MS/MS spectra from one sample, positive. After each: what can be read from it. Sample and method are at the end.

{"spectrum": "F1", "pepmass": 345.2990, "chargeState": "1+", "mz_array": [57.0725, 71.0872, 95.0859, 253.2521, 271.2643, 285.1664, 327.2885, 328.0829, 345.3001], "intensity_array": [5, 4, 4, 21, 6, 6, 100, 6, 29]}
The ion is C20H41O4+. Class: Glycerolipids. Observed at 3.2 min.
Peak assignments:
m/z 95.0859 C7H11+
m/z 253.2521 C17H33O+ (C3H8O3 lost)
m/z 271.2643 C17H35O2+ (C3H6O2 lost)
m/z 327.2885 C20H39O3+ (H2O lost)
m/z 345.3001 C20H41O4+ (precursor)

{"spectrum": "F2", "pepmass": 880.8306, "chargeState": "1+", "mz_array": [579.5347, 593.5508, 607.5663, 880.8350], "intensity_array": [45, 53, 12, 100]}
Likely formula C55H106O6 ([M+NH4]+, ion C55H110NO6+). Class: Glycerolipids. Observed at 11.0 min.
Peak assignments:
m/z 579.5347 C37H71O4+
m/z 593.5508 C38H73O4+
m/z 607.5663 C39H75O4+
m/z 880.8350 C55H110NO6+ (precursor)

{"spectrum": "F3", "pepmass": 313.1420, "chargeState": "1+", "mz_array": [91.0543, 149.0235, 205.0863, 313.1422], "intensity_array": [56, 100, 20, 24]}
The ion is C19H21O4+. Class: Benzene and substituted derivatives. Possibly formed in the source. Observed at 6.7 min.
Peak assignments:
m/z 91.0543 C7H7+
m/z 149.0235 C8H5O3+
m/z 205.0863 C12H13O3+
m/z 313.1422 C19H21O4+ (precursor)

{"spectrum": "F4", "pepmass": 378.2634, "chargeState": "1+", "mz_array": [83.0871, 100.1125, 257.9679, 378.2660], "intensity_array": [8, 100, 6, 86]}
Likely formula C22H35NO4 ([M+H]+, ion C22H36NO4+). Class: Benzene and substituted derivatives. Observed at 5.2 min.
Peak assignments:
m/z 100.1125 C6H14N+
m/z 378.2660 C22H36NO4+ (precursor)

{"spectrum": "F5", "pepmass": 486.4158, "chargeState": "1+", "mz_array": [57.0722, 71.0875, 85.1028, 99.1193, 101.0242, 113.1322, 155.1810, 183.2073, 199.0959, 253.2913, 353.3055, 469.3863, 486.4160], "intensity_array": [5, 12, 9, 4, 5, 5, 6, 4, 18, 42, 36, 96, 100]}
Likely formula C28H52O5 ([M+NH4]+, ion C28H56NO5+). Observed at 5.8 min.
Peak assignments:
m/z 101.0242 C4H5O3+
m/z 113.1322 C8H17+
m/z 199.0959 C10H15O4+
m/z 353.3055 C22H41O3+
m/z 469.3863 C28H53O5+ (NH3 lost)
m/z 486.4160 C28H56NO5+ (precursor)

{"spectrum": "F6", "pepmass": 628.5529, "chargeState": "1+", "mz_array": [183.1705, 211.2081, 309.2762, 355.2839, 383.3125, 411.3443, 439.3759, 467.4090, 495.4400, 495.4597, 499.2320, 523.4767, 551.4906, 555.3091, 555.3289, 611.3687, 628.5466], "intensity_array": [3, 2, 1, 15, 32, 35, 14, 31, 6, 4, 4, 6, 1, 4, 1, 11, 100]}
Level 3: TG 34:0 | C37H70O6 | [M+NH4]+. Observed at 8.3 min.
Peak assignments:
m/z 309.2762 C20H37O2+
m/z 355.2839 C21H39O4+
m/z 383.3125 C23H43O4+
m/z 411.3443 C25H47O4+
m/z 439.3759 C27H51O4+
m/z 467.4090 C29H55O4+
m/z 495.4400 C31H59O4+
m/z 495.4597 C35H59O+
m/z 523.4767 C33H63O4+
m/z 628.5466 C37H74NO6+ (precursor)

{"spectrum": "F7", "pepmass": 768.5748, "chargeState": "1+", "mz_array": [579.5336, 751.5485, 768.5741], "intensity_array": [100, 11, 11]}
Level 3: PG 34:0 | C40H79O10P | [M+NH4]+. Observed at 6.3 min.
Peak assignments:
m/z 579.5336 C37H71O4+
m/z 751.5485 C40H80O10P+ (NH3 lost)
m/z 768.5741 C40H83NO10P+ (precursor)

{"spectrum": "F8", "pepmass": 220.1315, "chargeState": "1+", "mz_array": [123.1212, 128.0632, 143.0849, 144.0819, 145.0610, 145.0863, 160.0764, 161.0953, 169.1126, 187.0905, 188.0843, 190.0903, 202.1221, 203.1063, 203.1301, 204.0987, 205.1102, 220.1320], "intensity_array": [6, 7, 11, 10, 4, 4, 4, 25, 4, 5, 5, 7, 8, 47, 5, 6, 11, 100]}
Best ion formula, uncertain: C13H18NO2+. Observed at 0.5 min.
Peak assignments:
m/z 143.0849 C11H11+ (C2H7NO2 lost)
m/z 144.0819 C10H10N+ (C3H8O2 lost)
m/z 160.0764 C10H10NO+ (C3H8O lost)
m/z 161.0953 C11H13O+ (C2H5NO lost)
m/z 202.1221 C13H16NO+ (H2O lost)
m/z 203.1063 C13H15O2+ (NH3 lost)
m/z 220.1320 C13H18NO2+ (precursor)

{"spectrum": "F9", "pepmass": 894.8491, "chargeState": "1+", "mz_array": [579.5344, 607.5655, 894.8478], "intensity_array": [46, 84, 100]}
Likely formula C56H108O6 ([M+NH4]+, ion C56H112NO6+). Class: Glycerolipids. Observed at 11.1 min.
Peak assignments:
m/z 579.5344 C37H71O4+
m/z 607.5655 C39H75O4+
m/z 894.8478 C56H112NO6+ (precursor)

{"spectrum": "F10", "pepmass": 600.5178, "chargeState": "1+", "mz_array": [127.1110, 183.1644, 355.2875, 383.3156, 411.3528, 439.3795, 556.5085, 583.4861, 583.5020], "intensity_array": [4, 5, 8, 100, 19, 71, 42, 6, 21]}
Lipid: TG 32:0 (C35H66O6, [M+NH4]+). Observed at 7.8 min.
Peak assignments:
m/z 127.1110 C8H15O+
m/z 355.2875 C21H39O4+
m/z 383.3156 C23H43O4+
m/z 439.3795 C27H51O4+

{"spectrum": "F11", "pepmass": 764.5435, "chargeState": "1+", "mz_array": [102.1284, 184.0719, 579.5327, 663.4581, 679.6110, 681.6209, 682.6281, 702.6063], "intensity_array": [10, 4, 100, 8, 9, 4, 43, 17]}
phosphatidylserine; PS 34:0; C40H78NO10P; [M+H]+. Observed at 9.2 min.
Peak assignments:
m/z 102.1284 C6H16N+
m/z 579.5327 C37H71O4+
m/z 663.4581 C35H68O9P+

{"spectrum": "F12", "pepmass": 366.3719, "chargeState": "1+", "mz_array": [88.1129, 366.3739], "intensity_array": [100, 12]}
Best ion formula, uncertain: C24H48NO+. Observed at 5.4 min.
Peak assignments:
m/z 88.1129 C5H14N+
m/z 366.3739 C24H48NO+ (precursor)

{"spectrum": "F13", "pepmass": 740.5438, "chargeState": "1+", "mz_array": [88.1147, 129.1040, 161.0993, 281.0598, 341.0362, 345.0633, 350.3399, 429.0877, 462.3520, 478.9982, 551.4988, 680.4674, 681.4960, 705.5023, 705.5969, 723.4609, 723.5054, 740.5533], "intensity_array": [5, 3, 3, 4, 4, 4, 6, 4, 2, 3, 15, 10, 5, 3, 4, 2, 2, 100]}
Level 4: C38H79NO10P+. Observed at 5.8 min.
Peak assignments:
m/z 350.3399 C23H44NO+
m/z 705.5023 C38H74O9P+ (H2O + NH3 lost)

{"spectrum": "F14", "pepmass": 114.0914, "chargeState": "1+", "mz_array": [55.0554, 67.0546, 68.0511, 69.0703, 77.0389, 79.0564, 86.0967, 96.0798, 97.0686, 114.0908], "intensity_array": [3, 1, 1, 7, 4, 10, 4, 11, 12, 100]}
Neutral formula C6H11NO ([M+H]+); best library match Caprolactam, SMILES O=C1CCCCCN1. The isomer Cyclohexanone oxime (ON=C1CCCCC1) fits about as well. (Lactams). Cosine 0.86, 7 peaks. Observed at 2.3 min.
Peak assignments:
m/z 67.0546 C5H7+ (CH5NO lost)
m/z 69.0703 C5H9+ (CH3NO lost)
m/z 86.0967 C5H12N+ (CO lost)
m/z 96.0798 C6H10N+ (H2O lost)
m/z 114.0908 C6H12NO+ (precursor)

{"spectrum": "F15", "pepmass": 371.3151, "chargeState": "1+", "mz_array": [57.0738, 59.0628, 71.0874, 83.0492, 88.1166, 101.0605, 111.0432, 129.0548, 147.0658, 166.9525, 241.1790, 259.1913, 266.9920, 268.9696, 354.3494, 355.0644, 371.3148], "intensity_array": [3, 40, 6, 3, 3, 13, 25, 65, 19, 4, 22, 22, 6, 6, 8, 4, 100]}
Likely formula C22H42O4 ([M+H]+, ion C22H43O4+). Class: Fatty Acyls. Observed at 3.6 min.
Peak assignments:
m/z 83.0492 C5H7O+
m/z 101.0605 C5H9O2+
m/z 111.0432 C6H7O2+
m/z 129.0548 C6H9O3+
m/z 147.0658 C6H11O4+
m/z 241.1790 C14H25O3+
m/z 259.1913 C14H27O4+
m/z 371.3148 C22H43O4+ (precursor)
Candidates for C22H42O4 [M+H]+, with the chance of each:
Di(2-ethylhexyl) adipate, CCCCC(CC)COC(=O)CCCCC(=O)OCC(CC)CCCC, p=0.30
Dioctyl adipate, CCCCCCCCOC(=O)CCCCC(=O)OCCCCCCCC, p=0.12
bis(6-methylheptyl) hexanedioate, CC(C)CCCCCOC(=O)CCCCC(=O)OCCCCCC(C)C, p=0.04
something else, p=0.54

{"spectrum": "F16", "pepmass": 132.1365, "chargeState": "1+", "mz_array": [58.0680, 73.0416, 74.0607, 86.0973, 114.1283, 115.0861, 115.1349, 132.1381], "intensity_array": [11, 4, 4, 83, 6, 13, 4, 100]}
Likely formula C7H17NO ([M+H]+, ion C7H18NO+). Class: Organonitrogen compounds. Observed at 8.3 min.
Peak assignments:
m/z 74.0607 C3H8NO+ (C4H10 lost)
m/z 86.0973 C5H12N+ (C2H6O lost)
m/z 114.1283 C7H16N+ (H2O lost)
m/z 132.1381 C7H18NO+ (precursor)

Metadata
Study design: Aedes albopictus were reared under short-day (diapause-inducing) or long-day (diapause-averting) photoperiod. Eggs were snap-frozen 11 days after oviposition. The study compares metabolomic and lipidomic profiles of diapausing and non-diapausing eggs.
Method: QTOF positive mode
Material: lipid standards
Run type: standard
Study: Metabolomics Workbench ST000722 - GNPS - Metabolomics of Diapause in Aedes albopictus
